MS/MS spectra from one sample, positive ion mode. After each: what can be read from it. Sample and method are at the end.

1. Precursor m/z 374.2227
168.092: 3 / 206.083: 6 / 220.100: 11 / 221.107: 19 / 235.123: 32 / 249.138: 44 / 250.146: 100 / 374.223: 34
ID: Level 4: C24H27N3O | [M+H]+. Retention time: 4.0 min.
Peak formulas, by exact mass: 220.100: C15H12N2+• | 221.107: C15H13N2+ | 235.123: C16H15N2+ | 249.138: C17H17N2+ | 250.146: C17H18N2+• | 374.223: C24H28N3O+ (precursor)

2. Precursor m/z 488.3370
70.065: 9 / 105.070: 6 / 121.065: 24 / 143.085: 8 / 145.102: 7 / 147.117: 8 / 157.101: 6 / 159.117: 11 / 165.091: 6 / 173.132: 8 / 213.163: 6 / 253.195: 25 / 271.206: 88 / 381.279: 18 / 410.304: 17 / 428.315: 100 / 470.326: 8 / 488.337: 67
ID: Ion formula C29H46NO5+; adduct and structure open. Estimated probability 1.00. Retention time: 3.7 min.
Peak formulas, by exact mass: 70.065: C4H8N+ | 105.070: C8H9+ | 121.065: C8H9O+ | 143.085: C11H11+ | 145.102: C11H13+ | 147.117: C11H15+ | 157.101: C12H13+ | 159.117: C12H15+ | 165.091: C10H13O2+ | 173.132: C13H17+ | 253.195: C19H25+ | 271.206: C19H27O+ | 381.279: C26H37O2+ | 410.304: C27H40NO2+ | 428.315: C27H42NO3+ | 470.326: C29H44NO4+ | 488.337: C29H46NO5+ (precursor)

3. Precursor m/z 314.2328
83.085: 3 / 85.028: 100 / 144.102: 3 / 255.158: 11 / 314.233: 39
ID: acylcarnitine; CAR 10:1; C17H31NO4; [M+H]+. Retention time: 3.7 min.
Peak formulas, by exact mass: 85.028: C4H5O2+ | 255.158: C14H23O4+ | 314.233: C17H32NO4+ (precursor)

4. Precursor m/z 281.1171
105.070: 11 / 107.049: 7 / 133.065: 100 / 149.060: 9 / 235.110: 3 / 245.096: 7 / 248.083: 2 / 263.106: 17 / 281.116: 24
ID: Ion formula C18H17O3+; adduct and structure open. Class: Furanoid lignans. Estimated probability 0.98. Retention time: 3.9 min.
Peak formulas, by exact mass: 105.070: C8H9+ | 107.049: C7H7O+ | 133.065: C9H9O+ | 149.060: C9H9O2+ | 245.096: C18H13O+ | 263.106: C18H15O2+ | 281.116: C18H17O3+ (precursor)
Ranked candidates for C18H18O4 [M+H-H2O]+: 0.30 Enterolactone, O=C1OCC(Cc2cccc(O)c2)C1Cc1cccc(O)c1 | 0.70 other

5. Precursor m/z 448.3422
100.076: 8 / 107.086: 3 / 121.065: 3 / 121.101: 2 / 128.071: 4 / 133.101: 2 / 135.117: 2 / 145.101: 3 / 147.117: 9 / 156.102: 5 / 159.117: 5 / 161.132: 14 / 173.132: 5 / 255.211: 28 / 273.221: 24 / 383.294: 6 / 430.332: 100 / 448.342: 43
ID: Ion formula C27H46NO4+; adduct and structure open. Class: Steroids and steroid derivatives. Estimated probability 1.00. Retention time: 3.7 min.
Peak formulas, by exact mass: 100.076: C5H10NO+ | 147.117: C11H15+ | 156.102: C8H14NO2+ | 159.117: C12H15+ | 161.132: C12H17+ | 173.132: C13H17+ | 255.211: C19H27+ | 273.221: C19H29O+ | 383.294: C26H39O2+ | 430.332: C27H44NO3+ | 448.342: C27H46NO4+ (precursor)

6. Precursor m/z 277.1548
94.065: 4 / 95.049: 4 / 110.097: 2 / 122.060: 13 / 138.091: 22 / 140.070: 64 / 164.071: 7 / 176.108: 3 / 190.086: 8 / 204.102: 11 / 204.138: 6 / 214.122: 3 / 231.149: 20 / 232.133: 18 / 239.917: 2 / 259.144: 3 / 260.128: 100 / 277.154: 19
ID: Ion formula C15H21N2O3+; adduct and structure open. Estimated probability 0.99. Retention time: 4.0 min.
Peak formulas, by exact mass: 95.049: C6H7O+ | 122.060: C7H8NO+ | 138.091: C8H12NO+ | 140.070: C7H10NO2+ | 164.071: C9H10NO2+ | 190.086: C11H12NO2+ | 204.102: C12H14NO2+ | 204.138: C13H18NO+ | 231.149: C14H19N2O+ | 232.133: C14H18NO2+ | 260.128: C15H18NO3+ | 277.154: C15H21N2O3+ (precursor)

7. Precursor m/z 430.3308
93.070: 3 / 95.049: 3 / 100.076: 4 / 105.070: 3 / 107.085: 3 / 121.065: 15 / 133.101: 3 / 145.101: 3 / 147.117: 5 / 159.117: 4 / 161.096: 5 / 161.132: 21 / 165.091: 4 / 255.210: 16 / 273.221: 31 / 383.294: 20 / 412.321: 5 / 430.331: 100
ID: Tentative composition C27H44NO3+. Estimated probability 0.74. Retention time: 3.9 min.
Peak formulas, by exact mass: 93.070: C7H9+ | 95.049: C6H7O+ | 100.076: C5H10NO+ | 105.070: C8H9+ | 107.085: C8H11+ | 121.065: C8H9O+ | 133.101: C10H13+ | 145.101: C11H13+ | 147.117: C11H15+ | 159.117: C12H15+ | 161.096: C11H13O+ | 161.132: C12H17+ | 165.091: C10H13O2+ | 255.210: C19H27+ | 273.221: C19H29O+ | 383.294: C26H39O2+ | 412.321: C27H42NO2+ | 430.331: C27H44NO3+ (precursor)

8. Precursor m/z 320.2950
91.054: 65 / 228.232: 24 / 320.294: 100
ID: Ion formula C21H38NO+; adduct and structure open. Class: Benzene and substituted derivatives. Estimated probability 1.00. Retention time: 4.0 min.
Peak formulas, by exact mass: 91.054: C7H7+ | 228.232: C14H30NO+ | 320.294: C21H38NO+ (precursor)
Ranked candidates for C21H38NO [M]+: 0.18 benzyl-(2-hydroxydodecyl)-dimethylazanium, CCCCCCCCCCC(O)C[N+](C)(C)Cc1ccccc1 | 0.12 benzyl-(12-hydroxydodecyl)-dimethylazanium, C[N+](C)(CCCCCCCCCCCCO)Cc1ccccc1 | 0.05 benzyl-(11-hydroxydodecyl)-dimethylazanium, CC(O)CCCCCCCCCC[N+](C)(C)Cc1ccccc1 | 0.65 other

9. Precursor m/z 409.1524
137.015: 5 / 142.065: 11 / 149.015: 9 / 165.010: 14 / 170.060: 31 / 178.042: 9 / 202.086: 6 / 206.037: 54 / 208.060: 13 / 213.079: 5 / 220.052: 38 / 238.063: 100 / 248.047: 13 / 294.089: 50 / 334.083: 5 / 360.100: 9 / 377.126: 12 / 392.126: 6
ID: Putatively amlodipine (C20H25ClN2O5, [M+H]+): CCOC(=O)C1=C(COCCN)NC(C)=C(C(=O)OC)C1c1ccccc1Cl. Class: Organoheterocyclic compounds > Pyridines and derivatives. Retention time: 3.6 min.
Peak formulas, by exact mass: 137.015: C8H6Cl+ | 142.065: C10H8N+ | 149.015: C9H6Cl+ | 165.010: C9H6ClO+ | 170.060: C11H8NO+ | 178.042: C10H9ClN+ | 202.086: C12H12NO2+ | 206.037: C11H9ClNO+ | 208.060: C10H10NO4+ | 213.079: C10H14ClN2O+ | 220.052: C12H11ClNO+ | 238.063: C12H13ClNO2+ | 248.047: C13H11ClNO2+ | 294.089: C15H17ClNO3+ | 334.083: C17H17ClNO4+ (*C1=C(C(=O)OCC)C(c2ccccc2Cl)C(C(=O)OC)=C(C)N1) | 360.100: C19H19ClNO4+ | 377.126: C19H22ClN2O4+

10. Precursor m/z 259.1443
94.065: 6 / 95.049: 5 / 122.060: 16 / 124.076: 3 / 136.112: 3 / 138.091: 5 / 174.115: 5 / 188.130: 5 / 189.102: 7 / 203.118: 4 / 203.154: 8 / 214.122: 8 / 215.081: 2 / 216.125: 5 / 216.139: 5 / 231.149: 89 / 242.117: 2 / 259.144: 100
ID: Ion formula C15H19N2O2+; adduct and structure open. Estimated probability 1.00. Retention time: 4.0 min.
Peak formulas, by exact mass: 94.065: C6H8N+ | 95.049: C6H7O+ | 122.060: C7H8NO+ | 138.091: C8H12NO+ | 189.102: C11H13N2O+ | 203.118: C12H15N2O+ | 203.154: C13H19N2+ | 214.122: C14H16NO+ | 231.149: C14H19N2O+ | 259.144: C15H19N2O2+ (precursor)

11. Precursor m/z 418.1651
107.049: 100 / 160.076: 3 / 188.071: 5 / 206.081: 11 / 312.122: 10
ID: Precursor ion composition C25H24NO5+; no structure assigned. Retention time: 4.0 min.
Peak formulas, by exact mass: 107.049: C7H7O+ | 188.071: C11H10NO2+ | 206.081: C11H12NO3+ | 312.122: C18H18NO4+

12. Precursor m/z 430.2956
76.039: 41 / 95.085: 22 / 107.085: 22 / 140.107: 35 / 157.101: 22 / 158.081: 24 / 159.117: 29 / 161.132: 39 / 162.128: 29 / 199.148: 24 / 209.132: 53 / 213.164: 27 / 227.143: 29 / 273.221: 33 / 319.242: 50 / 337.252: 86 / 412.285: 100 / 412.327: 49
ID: Ion formula C26H40NO4+; adduct and structure open. Estimated probability 1.00. Retention time: 4.2 min.
Peak formulas, by exact mass: 76.039: C2H6NO2+ | 95.085: C7H11+ | 107.085: C8H11+ | 140.107: C8H14NO+ | 157.101: C12H13+ | 158.081: C7H12NO3+ | 159.117: C12H15+ | 161.132: C12H17+ | 162.128: C11H16N+ | 199.148: C15H19+ | 209.132: C16H17+ | 213.164: C16H21+ | 227.143: C16H19O+ | 273.221: C19H29O+ | 319.242: C24H31+ | 337.252: C24H33O+ | 412.285: C26H38NO3+

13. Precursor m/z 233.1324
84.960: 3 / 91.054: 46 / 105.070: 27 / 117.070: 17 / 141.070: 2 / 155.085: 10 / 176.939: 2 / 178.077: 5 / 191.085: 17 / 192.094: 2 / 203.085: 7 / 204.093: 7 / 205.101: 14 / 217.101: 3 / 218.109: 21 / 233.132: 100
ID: Ion formula C18H17+; adduct and structure open. Estimated probability 1.00. Retention time: 3.8 min.
Peak formulas, by exact mass: 91.054: C7H7+ | 105.070: C8H9+ | 117.070: C9H9+ | 155.085: C12H11+ | 178.077: C14H10+• | 191.085: C15H11+ | 203.085: C16H11+ | 204.093: C16H12+• | 205.101: C16H13+ | 217.101: C17H13+ | 218.109: C17H14+• | 233.132: C18H17+ (precursor)

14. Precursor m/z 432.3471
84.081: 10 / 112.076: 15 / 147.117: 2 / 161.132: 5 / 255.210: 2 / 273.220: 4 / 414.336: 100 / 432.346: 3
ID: C27H46NO3+; most likely C27H45NO3 as [M+H]+. No structure assigned. Class: Steroids and steroid derivatives. Estimated probability 0.93. Retention time: 3.6 min.
Peak formulas, by exact mass: 84.081: C5H10N+ | 112.076: C6H10NO+ | 161.132: C12H17+ | 414.336: C27H44NO2+ | 432.346: C27H46NO3+ (precursor)
Ranked candidates for C27H45NO3 [M+H]+: 0.10 CC1CNC2(OC3CC4C5CCC6CC(O)CCC6(C)C5CCC4(C)C3C2C)C(O)C1 | 0.90 other

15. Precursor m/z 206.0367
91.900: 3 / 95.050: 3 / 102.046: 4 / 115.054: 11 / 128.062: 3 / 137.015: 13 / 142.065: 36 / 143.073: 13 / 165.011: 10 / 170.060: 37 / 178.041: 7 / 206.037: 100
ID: Ion formula C11H9ClNO+; adduct and structure open. Estimated probability 0.99. Retention time: 3.6 min.
Peak formulas, by exact mass: 95.050: C6H7O+ | 102.046: C8H6+• | 115.054: C9H7+ | 137.015: C8H6Cl+ | 142.065: C10H8N+ | 143.073: C10H9N+• | 165.011: C9H6ClO+ | 170.060: C11H8NO+ | 178.041: C10H9ClN+ | 206.037: C11H9ClNO+ (precursor)

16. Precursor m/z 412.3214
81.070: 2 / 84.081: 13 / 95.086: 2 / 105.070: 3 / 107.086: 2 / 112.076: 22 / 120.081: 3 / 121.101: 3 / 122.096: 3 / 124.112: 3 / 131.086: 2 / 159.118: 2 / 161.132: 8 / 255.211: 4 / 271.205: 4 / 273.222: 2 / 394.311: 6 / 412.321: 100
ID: Ion formula C27H42NO2+; adduct and structure open. Estimated probability 1.00. Retention time: 4.0 min.
Peak formulas, by exact mass: 81.070: C6H9+ | 84.081: C5H10N+ | 95.086: C7H11+ | 105.070: C8H9+ | 107.086: C8H11+ | 112.076: C6H10NO+ | 120.081: C8H10N+ | 121.101: C9H13+ | 122.096: C8H12N+ | 124.112: C8H14N+ | 131.086: C10H11+ | 159.118: C12H15+ | 161.132: C12H17+ | 255.211: C19H27+ | 271.205: C19H27O+ | 394.311: C27H40NO+ | 412.321: C27H42NO2+ (precursor)

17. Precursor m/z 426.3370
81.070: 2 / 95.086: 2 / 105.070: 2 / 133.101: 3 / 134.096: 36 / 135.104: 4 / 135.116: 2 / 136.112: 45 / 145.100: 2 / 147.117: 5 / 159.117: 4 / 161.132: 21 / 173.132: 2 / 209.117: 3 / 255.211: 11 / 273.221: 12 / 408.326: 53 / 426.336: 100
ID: Ion formula C28H44NO2+; adduct and structure open. Class: Steroids and steroid derivatives. Estimated probability 1.00. Retention time: 4.1 min.
Peak formulas, by exact mass: 81.070: C6H9+ | 105.070: C8H9+ | 133.101: C10H13+ | 134.096: C9H12N+ | 136.112: C9H14N+ | 145.100: C11H13+ | 147.117: C11H15+ | 159.117: C12H15+ | 161.132: C12H17+ | 173.132: C13H17+ | 255.211: C19H27+ | 273.221: C19H29O+ | 408.326: C28H42NO+ | 426.336: C28H44NO2+ (precursor)

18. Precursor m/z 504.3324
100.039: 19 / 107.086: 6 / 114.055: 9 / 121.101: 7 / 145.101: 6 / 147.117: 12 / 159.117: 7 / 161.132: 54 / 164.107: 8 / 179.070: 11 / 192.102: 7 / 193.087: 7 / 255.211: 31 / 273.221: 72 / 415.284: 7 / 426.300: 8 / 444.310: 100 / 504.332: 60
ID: Ion formula C29H46NO6+; adduct and structure open. Class: Steroids and steroid derivatives. Estimated probability 1.00. Retention time: 4.1 min.
Peak formulas, by exact mass: 100.039: C4H6NO2+ | 107.086: C8H11+ | 114.055: C5H8NO2+ | 121.101: C9H13+ | 145.101: C11H13+ | 147.117: C11H15+ | 159.117: C12H15+ | 161.132: C12H17+ | 164.107: C10H14NO+ | 179.070: C10H11O3+ | 192.102: C11H14NO2+ | 193.087: C11H13O3+ | 255.211: C19H27+ | 273.221: C19H29O+ | 415.284: C26H39O4+ | 426.300: C27H40NO3+ | 444.310: C27H42NO4+ | 504.332: C29H46NO6+ (precursor)

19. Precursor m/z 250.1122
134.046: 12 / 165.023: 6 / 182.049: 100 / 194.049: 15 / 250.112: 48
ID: Ion formula C11H16N5S+; adduct and structure open. Class: Imidazopyrimidines. Estimated probability 0.99. Retention time: 3.7 min.
Peak formulas, by exact mass: 134.046: C5H4N5+ | 165.023: C6H5N4S+ | 182.049: C6H8N5S+ | 194.049: C7H8N5S+ | 250.112: C11H16N5S+ (precursor)

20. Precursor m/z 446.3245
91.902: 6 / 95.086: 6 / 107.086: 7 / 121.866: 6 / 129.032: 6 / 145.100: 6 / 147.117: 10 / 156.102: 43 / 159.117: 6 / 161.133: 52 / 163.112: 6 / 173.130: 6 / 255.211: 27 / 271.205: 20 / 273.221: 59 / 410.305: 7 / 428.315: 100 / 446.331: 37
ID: Ion formula C27H44NO4+; adduct and structure open. Estimated probability 1.00. Retention time: 3.8 min.
Peak formulas, by exact mass: 95.086: C7H11+ | 107.086: C8H11+ | 145.100: C11H13+ | 147.117: C11H15+ | 156.102: C8H14NO2+ | 159.117: C12H15+ | 161.133: C12H17+ | 163.112: C11H15O+ | 255.211: C19H27+ | 271.205: C19H27O+ | 273.221: C19H29O+ | 410.305: C27H40NO2+ | 428.315: C27H42NO3+ | 446.331: C27H44NO4+ (precursor)

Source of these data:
Listed for the study as a whole: Homo sapiens, Solanum lycopersicum
Acquired on: Q Exactive
Run details: material: mixture of extracts; group: mixture percent fecal 1_fecal 2_tomato_serum: 0_75_0_25; extract: 70/30 methanol/water, SPE; method: C18-polar chromatography, positive mode, Q Exactive
Data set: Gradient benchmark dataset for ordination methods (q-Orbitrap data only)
